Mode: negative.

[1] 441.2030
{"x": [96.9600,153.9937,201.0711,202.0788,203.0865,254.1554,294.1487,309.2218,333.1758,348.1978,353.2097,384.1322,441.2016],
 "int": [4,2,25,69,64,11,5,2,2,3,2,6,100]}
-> Formula only (level 4): C24H30N2O6, [M-H]-. Retention 37 s. CE 40.
Peaks:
  254.1554: C17H20NO-
  348.1978: C23H26NO2- (loss of CH3NO4)
  441.2016: C24H29N2O6- (precursor)

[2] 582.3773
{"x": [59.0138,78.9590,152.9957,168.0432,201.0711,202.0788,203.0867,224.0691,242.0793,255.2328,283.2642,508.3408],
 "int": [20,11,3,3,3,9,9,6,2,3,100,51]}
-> Tentative: LPC 18:0 (C26H54NO7P, [M+CH3COO]-). Belongs to lysophosphatidylcholine. Retention 28 s. CE 40.
Peaks:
  78.9590: O3P-
  152.9957: C3H6O5P-
  168.0432: C4H11NO4P-
  224.0691: C7H15NO5P-
  242.0793: C7H17NO6P-
  283.2642: C18H35O2-
  508.3408: C25H51NO7P- (loss of C3H6O2)

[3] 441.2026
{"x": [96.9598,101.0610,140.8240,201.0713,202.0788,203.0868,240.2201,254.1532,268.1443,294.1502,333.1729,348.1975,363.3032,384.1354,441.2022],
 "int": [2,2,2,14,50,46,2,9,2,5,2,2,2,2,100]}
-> C24H29N2O6- fits the precursor and fragments; [M-H]- of C24H30N2O6. Structure not assigned. Retention 27 s. CE 40.
Peaks:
  101.0610: C5H9O2-
  254.1532: C14H22O4-•
  294.1502: C19H20NO2-
  441.2022: C24H29N2O6- (precursor)

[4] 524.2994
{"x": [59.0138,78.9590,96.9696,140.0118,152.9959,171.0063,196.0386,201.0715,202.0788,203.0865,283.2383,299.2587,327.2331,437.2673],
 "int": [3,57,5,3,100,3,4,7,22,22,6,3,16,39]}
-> The ion is C24H47NO9P-. Likely class: Glycerophospholipids. Estimated probability 1.00. Retention 35 s. CE 40.
Peaks:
  78.9590: O3P-
  96.9696: H2O4P-
  152.9959: C3H6O5P-
  196.0386: C5H11NO5P-
  327.2331: C22H31O2-
  437.2673: C21H42O7P- (loss of C3H5NO2)

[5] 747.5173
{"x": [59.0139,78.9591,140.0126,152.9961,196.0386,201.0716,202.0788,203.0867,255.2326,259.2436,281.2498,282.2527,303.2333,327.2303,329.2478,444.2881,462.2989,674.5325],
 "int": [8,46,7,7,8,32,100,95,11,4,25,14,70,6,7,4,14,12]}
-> Fragments are those of a phosphatidylglycerol (or its isomer BMP). Mass fits PG 16:0_18:1, C40H77O10P, as [M-H]-. Retention 28 s. CE 40.
Peaks:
  59.0139: C2H3O2-
  78.9591: O3P-
  152.9961: C3H6O5P-
  255.2326: C16H31O2-
  259.2436: C19H31-
  303.2333: C20H31O2-
  327.2303: C15H36O5P-
  329.2478: C22H33O2-

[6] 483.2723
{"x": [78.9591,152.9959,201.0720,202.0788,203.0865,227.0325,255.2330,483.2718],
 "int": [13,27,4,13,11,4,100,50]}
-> Fragments are those of a lysophosphatidylglycerol. Mass fits LPG 16:0, C22H45O9P, as [M-H]-. The spectrum gives chain length, not branching or attachment site. Retention 41 s. CE 40.
Peaks:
  78.9591: O3P-
  152.9959: C3H6O5P-
  255.2330: C16H31O2-
  483.2718: C22H44O9P- (precursor)

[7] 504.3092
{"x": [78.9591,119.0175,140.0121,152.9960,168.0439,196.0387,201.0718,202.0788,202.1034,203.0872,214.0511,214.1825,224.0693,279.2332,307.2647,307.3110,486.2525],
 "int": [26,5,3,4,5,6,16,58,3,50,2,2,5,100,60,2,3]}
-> [M-H]- of LPE 20:2, C25H48NO7P (rule-based lipid annotation). Double-bond position and branching are not determined. Retention 37 s. CE 40.
Peaks:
  78.9591: O3P-
  168.0439: C4H11NO4P-
  196.0387: C5H11NO5P-
  224.0693: C7H15NO5P-
  279.2332: C18H31O2-
  307.2647: C20H35O2-

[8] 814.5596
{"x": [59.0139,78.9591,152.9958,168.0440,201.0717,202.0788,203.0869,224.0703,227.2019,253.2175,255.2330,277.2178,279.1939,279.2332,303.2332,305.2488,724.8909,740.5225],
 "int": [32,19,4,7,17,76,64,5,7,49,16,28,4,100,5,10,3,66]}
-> [M+CH3COO]- of PC 16:1_18:2, C42H78NO8P (rule-based lipid annotation). Retention 28 s. CE 40.
Peaks:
  59.0139: C2H3O2-
  78.9591: O3P-
  168.0440: C4H11NO4P-
  224.0703: C7H15NO5P-
  227.2019: C14H27O2-
  253.2175: C16H29O2-
  255.2330: C16H31O2-
  277.2178: C18H29O2-
  279.2332: C18H31O2-
  303.2332: C20H31O2-
  305.2488: C20H33O2-
  740.5225: C41H75NO8P- (loss of C3H6O2)

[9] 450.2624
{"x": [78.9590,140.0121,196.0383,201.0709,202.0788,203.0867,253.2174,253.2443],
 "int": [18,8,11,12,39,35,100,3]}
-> LPE 16:1, C21H42NO7P, [M-H]-; lysophosphatidylethanolamine by its class-specific fragments. Retention 39 s. CE 40.
Peaks:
  78.9590: O3P-
  140.0121: C2H7NO4P-
  196.0383: C5H11NO5P-
  253.2174: C16H29O2-

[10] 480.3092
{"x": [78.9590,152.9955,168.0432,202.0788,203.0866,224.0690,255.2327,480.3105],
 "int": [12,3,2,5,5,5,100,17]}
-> The ion is C23H47NO7P-. Likely class: Glycerophospholipids. Estimated probability 1.00. Retention 29 s. CE 40.
Peaks:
  78.9590: O3P-
  224.0690: C7H15NO5P-
  255.2327: C16H31O2-
  480.3105: C23H47NO7P- (precursor)

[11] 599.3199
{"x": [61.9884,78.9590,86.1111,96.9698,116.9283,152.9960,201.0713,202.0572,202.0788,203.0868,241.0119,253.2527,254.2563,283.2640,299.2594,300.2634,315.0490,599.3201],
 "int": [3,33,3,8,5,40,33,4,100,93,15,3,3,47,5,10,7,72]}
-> lysophosphatidylinositol; LPI 18:0; C27H53O12P; [M-H]-. The spectrum gives chain length, not branching or attachment site. Retention 40 s. CE 40.
Peaks:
  78.9590: O3P-
  96.9698: H2O4P-
  152.9960: C3H6O5P-
  241.0119: C6H10O8P-
  283.2640: C18H35O2-
  299.2594: C18H35O3-
  315.0490: C9H16O10P-
  599.3201: C27H52O12P- (precursor)

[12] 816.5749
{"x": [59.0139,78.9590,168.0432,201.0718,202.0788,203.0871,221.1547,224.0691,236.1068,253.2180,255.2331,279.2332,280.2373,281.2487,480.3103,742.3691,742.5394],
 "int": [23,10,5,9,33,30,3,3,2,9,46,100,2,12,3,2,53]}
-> Head-group and chain ions give phosphatidylcholine: PC 16:0_18:2, C42H80NO8P, [M+CH3COO]-. Chain lengths come from the fragments; sn-positions and double-bond positions are open. Retention 30 s. CE 40.
Peaks:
  59.0139: C2H3O2-
  78.9590: O3P-
  168.0432: C4H11NO4P-
  253.2180: C16H29O2-
  255.2331: C16H31O2-
  279.2332: C18H31O2-
  281.2487: C18H33O2-
  742.5394: C41H77NO8P- (loss of C3H6O2)

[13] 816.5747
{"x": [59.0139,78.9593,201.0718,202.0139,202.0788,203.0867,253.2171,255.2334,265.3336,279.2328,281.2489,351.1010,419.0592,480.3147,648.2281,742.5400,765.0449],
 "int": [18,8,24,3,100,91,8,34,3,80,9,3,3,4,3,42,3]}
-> Fragments are those of a phosphatidylcholine. Mass fits PC 16:0_18:2, C42H80NO8P, as [M+CH3COO]-. Chain lengths come from the fragments; sn-positions and double-bond positions are open. Retention 38 s. CE 40.
Peaks:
  59.0139: C2H3O2-
  78.9593: O3P-
  253.2171: C16H29O2-
  255.2334: C16H31O2-
  279.2328: C18H31O2-
  281.2489: C18H33O2-
  742.5400: C41H77NO8P- (loss of C3H6O2)

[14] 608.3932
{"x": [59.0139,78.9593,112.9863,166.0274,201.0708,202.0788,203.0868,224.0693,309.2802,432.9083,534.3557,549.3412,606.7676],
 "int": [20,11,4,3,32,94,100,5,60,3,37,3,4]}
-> The ion is C30H59NO9P-. Likely class: Glycerophospholipids. Estimated probability 1.00. Retention 41 s. CE 40.
Peaks:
  59.0139: C2H3O2-
  78.9593: O3P-
  224.0693: C7H15NO5P-
  309.2802: C20H37O2-
  534.3557: C27H53NO7P- (loss of C3H6O2)

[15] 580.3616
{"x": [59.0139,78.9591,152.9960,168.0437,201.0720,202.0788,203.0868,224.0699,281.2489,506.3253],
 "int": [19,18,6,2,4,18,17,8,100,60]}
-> The ion is C28H55NO9P-. Likely class: Glycerophospholipids. Estimated probability 0.99. Retention 39 s. CE 40.
Peaks:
  59.0139: C2H3O2-
  78.9591: O3P-
  152.9960: C3H6O5P-
  224.0699: C7H15NO5P-
  281.2489: C18H33O2-
  506.3253: C25H49NO7P- (loss of C3H6O2)

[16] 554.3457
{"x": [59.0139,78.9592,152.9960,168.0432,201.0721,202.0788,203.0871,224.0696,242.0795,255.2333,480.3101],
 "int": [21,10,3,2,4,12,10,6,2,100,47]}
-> The ion is C26H53NO9P-. Likely class: Glycerophospholipids. Estimated probability 1.00. Retention 29 s. CE 40.
Peaks:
  59.0139: C2H3O2-
  78.9592: O3P-
  224.0696: C7H15NO5P-
  255.2333: C16H31O2-
  480.3101: C23H47NO7P- (loss of C3H6O2)

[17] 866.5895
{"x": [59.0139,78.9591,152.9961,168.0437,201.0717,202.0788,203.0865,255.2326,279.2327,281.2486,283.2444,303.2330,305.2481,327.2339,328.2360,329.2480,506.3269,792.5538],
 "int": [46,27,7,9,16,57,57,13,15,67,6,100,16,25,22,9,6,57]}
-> [M+CH3COO]- of PC 18:1_20:4, C46H82NO8P (rule-based lipid annotation). Chain lengths come from the fragments; sn-positions and double-bond positions are open. Retention 27 s. CE 40.
Peaks:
  59.0139: C2H3O2-
  78.9591: O3P-
  152.9961: C3H6O5P-
  168.0437: C4H11NO4P-
  255.2326: C16H31O2-
  279.2327: C18H31O2-
  281.2486: C18H33O2-
  303.2330: C20H31O2-
  305.2481: C20H33O2-
  327.2339: C22H31O2-
  329.2480: C22H33O2-
  792.5538: C45H79NO8P- (loss of C3H6O2)

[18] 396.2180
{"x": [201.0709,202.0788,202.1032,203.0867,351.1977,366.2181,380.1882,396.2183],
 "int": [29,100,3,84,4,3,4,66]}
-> Formula C24H31NO4 ([M-H]-), rings plus double bonds: 10. No structure assigned. Retention 12 s. CE 40.
Peaks:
  351.1977: C23H27O3- (loss of CH3NO)
  396.2183: C24H30NO4- (precursor)

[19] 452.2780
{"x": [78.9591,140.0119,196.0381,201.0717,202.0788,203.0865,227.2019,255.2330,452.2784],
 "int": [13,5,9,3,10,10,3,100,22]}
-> Fragments are those of a lysophosphatidylethanolamine. Mass fits LPE 16:0, C21H44NO7P, as [M-H]-. The spectrum gives chain length, not branching or attachment site. Retention 39 s. CE 40.
Peaks:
  78.9591: O3P-
  140.0119: C2H7NO4P-
  196.0381: C5H11NO5P-
  255.2330: C16H31O2-
  452.2784: C21H43NO7P- (precursor)

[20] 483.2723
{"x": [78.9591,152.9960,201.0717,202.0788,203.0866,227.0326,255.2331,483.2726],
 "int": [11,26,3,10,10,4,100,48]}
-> Fragments are those of a lysophosphatidylglycerol. Mass fits LPG 16:0, C22H45O9P, as [M-H]-. Retention 30 s. CE 40.
Peaks:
  78.9591: O3P-
  152.9960: C3H6O5P-
  227.0326: C6H12O7P-
  255.2331: C16H31O2-
  483.2726: C22H44O9P- (precursor)

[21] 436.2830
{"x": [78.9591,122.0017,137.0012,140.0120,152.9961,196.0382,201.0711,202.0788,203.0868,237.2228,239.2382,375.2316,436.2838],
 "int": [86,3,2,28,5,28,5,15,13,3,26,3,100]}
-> The ion is C21H43NO6P-. Likely class: Glycerophospholipids. Estimated probability 1.00. Retention 41 s. CE 40.
Peaks:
  78.9591: O3P-
  140.0120: C2H7NO4P-
  152.9961: C3H6O5P-
  196.0382: C5H11NO5P-
  239.2382: C16H31O-
  436.2838: C21H43NO6P- (precursor)

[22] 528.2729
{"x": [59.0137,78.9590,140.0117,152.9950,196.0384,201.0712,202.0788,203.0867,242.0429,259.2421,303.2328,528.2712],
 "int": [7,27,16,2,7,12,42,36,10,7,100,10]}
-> Ion formula probably C26H43NO8P-. Estimated probability 0.66. Retention 27 s. CE 40.
Ranked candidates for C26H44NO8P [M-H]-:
  0.13 CCCCCC=CCC=CCC=CCC=CCCCC(=O)OC(COC=O)COP(=O)(O)OCCN (in silico)
  0.03 CCCCCC=CCC=CCC=CCC=CCCCC(=O)OCC(COP(=O)(O)OCCN)OC=O (in silico)
  0.84 none of these
Peaks:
  59.0137: C2H3O2-
  78.9590: O3P-
  140.0117: C2H7NO4P-
  196.0384: C5H11NO5P-
  242.0429: C6H13NO7P-
  303.2328: C20H31O2-
  528.2712: C26H43NO8P- (precursor)

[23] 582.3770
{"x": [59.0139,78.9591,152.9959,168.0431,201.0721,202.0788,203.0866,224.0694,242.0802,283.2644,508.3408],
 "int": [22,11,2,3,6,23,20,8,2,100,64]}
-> [M+CH3COO]- of C26H54NO7P. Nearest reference: LPC 18:0; the fit is partial. Branching and the place of the chain on the backbone are not determined. Belongs to lysophosphatidylcholine. Retention 38 s. CE 40.
Peaks:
  78.9591: O3P-
  152.9959: C3H6O5P-
  168.0431: C4H11NO4P-
  224.0694: C7H15NO5P-
  242.0802: C7H17NO6P-
  283.2644: C18H35O2-
  508.3408: C25H51NO7P- (loss of C3H6O2)

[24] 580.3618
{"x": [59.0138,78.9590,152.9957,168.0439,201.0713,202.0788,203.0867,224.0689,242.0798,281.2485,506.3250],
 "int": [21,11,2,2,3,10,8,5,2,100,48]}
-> The ion is C28H55NO9P-. Likely class: Glycerophospholipids. Estimated probability 1.00. Retention 29 s. CE 40.
Peaks:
  59.0138: C2H3O2-
  78.9590: O3P-
  224.0689: C7H15NO5P-
  281.2485: C18H33O2-
  506.3250: C25H49NO7P- (loss of C3H6O2)

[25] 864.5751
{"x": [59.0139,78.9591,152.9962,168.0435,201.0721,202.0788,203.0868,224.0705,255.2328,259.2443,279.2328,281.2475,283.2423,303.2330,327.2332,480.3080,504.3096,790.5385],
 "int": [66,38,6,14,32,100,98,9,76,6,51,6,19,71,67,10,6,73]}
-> Lipid: PC 38:6 (C46H80NO8P, [M+CH3COO]-). Retention 28 s. CE 40.
Peaks:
  59.0139: C2H3O2-
  78.9591: O3P-
  152.9962: C3H6O5P-
  168.0435: C4H11NO4P-
  255.2328: C16H31O2-
  279.2328: C18H31O2-
  283.2423: C21H31-
  303.2330: C20H31O2-
  327.2332: C22H31O2-
  480.3080: C27H44O7-•
  504.3096: C25H47NO7P-
  790.5385: C45H77NO8P- (loss of C3H6O2)

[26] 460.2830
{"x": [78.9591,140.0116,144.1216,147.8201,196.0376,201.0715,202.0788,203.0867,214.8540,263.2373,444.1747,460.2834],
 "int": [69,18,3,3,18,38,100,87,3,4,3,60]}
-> Ion formula probably C23H43NO6P-. Another ion of the same compound would help confirm this. Estimated probability 0.86. Retention 40 s. CE 40.
Peaks:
  78.9591: O3P-
  140.0116: C2H7NO4P-
  196.0376: C5H11NO5P-
  263.2373: C18H31O-
  460.2834: C23H43NO6P- (precursor)

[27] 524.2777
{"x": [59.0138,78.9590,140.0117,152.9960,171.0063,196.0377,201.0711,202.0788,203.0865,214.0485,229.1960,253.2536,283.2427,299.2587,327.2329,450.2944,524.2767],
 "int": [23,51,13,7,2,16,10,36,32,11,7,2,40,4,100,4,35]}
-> Level 3: LPE 22:6 | C27H44NO7P | [M-H]-. Retention 33 s. CE 40.
Peaks:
  59.0138: C2H3O2-
  78.9590: O3P-
  140.0117: C2H7NO4P-
  152.9960: C3H6O5P-
  196.0377: C5H11NO5P-
  214.0485: C5H13NO6P-
  229.1960: C17H25-
  283.2427: C21H31-
  299.2587: C18H35O3-
  327.2329: C22H31O2-
  524.2767: C27H43NO7P- (precursor)

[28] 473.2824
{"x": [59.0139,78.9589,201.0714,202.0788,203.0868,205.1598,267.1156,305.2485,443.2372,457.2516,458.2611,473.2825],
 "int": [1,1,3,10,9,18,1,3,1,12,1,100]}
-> Likely formula C28H43O4P ([M-H]-, ion C28H42O4P-). Estimated probability 0.96. Retention 25 s. CE 40.
Ranked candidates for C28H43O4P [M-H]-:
  0.24 bis(2,4-ditert-butylphenyl) hydrogen phosphate, CC(C)(C)c1ccc(OP(=O)(O)Oc2ccc(C(C)(C)C)cc2C(C)(C)C)c(C(C)(C)C)c1
  0.22 bis(3,5-ditert-butyl-4-hydroxyphenyl)phosphinic acid, CC(C)(C)c1cc(P(=O)(O)c2cc(C(C)(C)C)c(O)c(C(C)(C)C)c2)cc(C(C)(C)C)c1O
  0.09 bis(3,5-ditert-butylphenyl) hydrogen phosphate, CC(C)(C)c1cc(OP(=O)(O)Oc2cc(C(C)(C)C)cc(C(C)(C)C)c2)cc(C(C)(C)C)c1
  0.06 CC(C)(C)CC(C)(C)c1ccc(OP(=O)(O)Oc2ccc(C(C)(C)CC(C)(C)C)cc2)cc1
  0.39 none of these
Peaks:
  78.9589: O3P-
  205.1598: C14H21O-
  267.1156: C14H20O3P-
  457.2516: C27H38O4P- (loss of CH4)
  473.2825: C28H42O4P- (precursor)

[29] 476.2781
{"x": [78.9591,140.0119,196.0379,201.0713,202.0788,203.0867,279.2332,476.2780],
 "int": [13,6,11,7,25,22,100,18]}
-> Fragments are those of a lysophosphatidylethanolamine. Mass fits LPE 18:2, C23H44NO7P, as [M-H]-. Retention 39 s. CE 40.
Peaks:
  78.9591: O3P-
  140.0119: C2H7NO4P-
  196.0379: C5H11NO5P-
  279.2332: C18H31O2-
  476.2780: C23H43NO7P- (precursor)

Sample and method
Acquired on: Thermo Orbitrap Exploris 120
Preparation in this study: Colon (25 mg) homogenised in cold 80% methanol, dried, reconstituted; HILIC ( Premier ZHILIC) on Orbitrap Exploris 120, negative ESI, m/z 70-1050, pooled QC runs.
Run type: pooled QC
This injection: material: Colon; chromatography: HILIC; Premier ZHILIC column (2.1 × 100 mm, 1.7 μm)
Data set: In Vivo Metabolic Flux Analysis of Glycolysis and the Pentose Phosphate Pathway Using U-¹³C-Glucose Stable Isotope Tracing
